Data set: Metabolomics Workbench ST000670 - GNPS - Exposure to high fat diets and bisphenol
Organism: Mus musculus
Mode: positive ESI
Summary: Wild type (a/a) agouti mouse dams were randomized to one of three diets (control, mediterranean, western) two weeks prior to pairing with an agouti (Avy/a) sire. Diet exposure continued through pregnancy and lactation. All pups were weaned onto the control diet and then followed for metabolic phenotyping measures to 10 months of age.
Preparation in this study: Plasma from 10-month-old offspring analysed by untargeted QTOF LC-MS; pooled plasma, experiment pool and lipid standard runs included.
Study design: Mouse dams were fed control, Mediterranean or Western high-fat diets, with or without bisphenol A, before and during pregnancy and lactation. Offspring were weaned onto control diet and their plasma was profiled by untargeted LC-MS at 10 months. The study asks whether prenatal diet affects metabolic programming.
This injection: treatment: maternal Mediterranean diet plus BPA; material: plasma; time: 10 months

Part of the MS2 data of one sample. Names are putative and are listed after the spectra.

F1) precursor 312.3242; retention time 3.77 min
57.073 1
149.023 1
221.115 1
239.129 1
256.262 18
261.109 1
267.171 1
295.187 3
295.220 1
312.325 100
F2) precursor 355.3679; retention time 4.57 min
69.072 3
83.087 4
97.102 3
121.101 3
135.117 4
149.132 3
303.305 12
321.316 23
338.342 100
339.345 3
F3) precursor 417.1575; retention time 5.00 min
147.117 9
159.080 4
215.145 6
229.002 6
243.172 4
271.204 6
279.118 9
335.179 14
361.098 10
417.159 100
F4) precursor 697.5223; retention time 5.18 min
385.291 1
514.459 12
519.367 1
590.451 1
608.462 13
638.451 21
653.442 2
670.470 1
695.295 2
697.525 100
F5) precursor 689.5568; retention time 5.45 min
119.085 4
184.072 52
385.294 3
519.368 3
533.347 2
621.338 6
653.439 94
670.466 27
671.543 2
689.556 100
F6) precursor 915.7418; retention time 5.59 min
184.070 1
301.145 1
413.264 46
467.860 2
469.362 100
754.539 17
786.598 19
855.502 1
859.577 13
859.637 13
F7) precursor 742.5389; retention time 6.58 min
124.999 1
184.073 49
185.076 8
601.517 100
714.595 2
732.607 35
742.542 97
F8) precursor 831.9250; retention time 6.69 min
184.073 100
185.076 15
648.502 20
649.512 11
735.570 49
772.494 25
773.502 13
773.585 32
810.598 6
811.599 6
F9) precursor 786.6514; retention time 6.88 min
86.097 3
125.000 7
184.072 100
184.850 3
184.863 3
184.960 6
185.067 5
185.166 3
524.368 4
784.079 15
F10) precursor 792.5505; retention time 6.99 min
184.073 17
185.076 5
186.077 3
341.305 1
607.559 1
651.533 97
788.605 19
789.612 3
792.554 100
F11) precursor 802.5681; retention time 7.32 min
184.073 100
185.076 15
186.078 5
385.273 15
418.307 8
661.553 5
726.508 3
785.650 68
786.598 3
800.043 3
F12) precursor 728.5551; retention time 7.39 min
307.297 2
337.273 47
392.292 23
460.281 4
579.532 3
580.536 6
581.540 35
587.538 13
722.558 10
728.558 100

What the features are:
F1 (312.3242): Likely formula C20H41NO ([M+H]+, ion C20H42NO+).
Assigned peaks: 256.262 C16H34NO+ | 312.325 precursor
F2 (355.3679): Ion formula probably C22H47N2O+.
Assigned peaks: 338.342 C22H44NO+
F3 (417.1575): No confident match or formula.
F4 (697.5223): Likely formula C37H75N2O6P ([M+Na]+, ion C37H75N2NaO6P+). Class: Sphingolipids.
Assigned peaks: 638.451 C34H66NNaO6P+ | 697.525 precursor
F5 (689.5568): SM 33:1;O2, C38H77N2O6P, [M+H]+; sphingomyelin by its class-specific fragments.
Assigned peaks: 184.072 C5H15NO4P+ | 689.556 precursor
F6 (915.7418): The ion is C58H100NaO6+.
Assigned peaks: 413.264 C24H38NaO4+ | 469.362 C29H50NaO3+
F7 (742.5389): The ion is C41H77NO8P+. Class: Glycerophospholipids.
Assigned peaks: 184.073 C5H15NO4P+ | 601.517 C39H69O4+ | 742.542 precursor
F8 (831.9250): Unassigned.
F9 (786.6514): Not annotated.
F10 (792.5505): The ion is C45H79NO8P+. Class: Glycerophospholipids.
Assigned peaks: 184.073 C5H15NO4P+ | 651.533 C43H71O4+ | 792.554 precursor
F11 (802.5681): The ion is C47H81NO7P+. Class: Glycerophospholipids.
Assigned peaks: 184.073 C5H15NO4P+
F12 (728.5551): Likely formula C41H78NO7P ([M+H]+, ion C41H79NO7P+). Class: Glycerophospholipids.
Assigned peaks: 307.297 C21H39O+ | 337.273 C21H37O3+ | 460.281 C23H43NO6P+ | 579.532 C37H71O4+ | 587.538 C39H71O3+ | 728.558 precursor
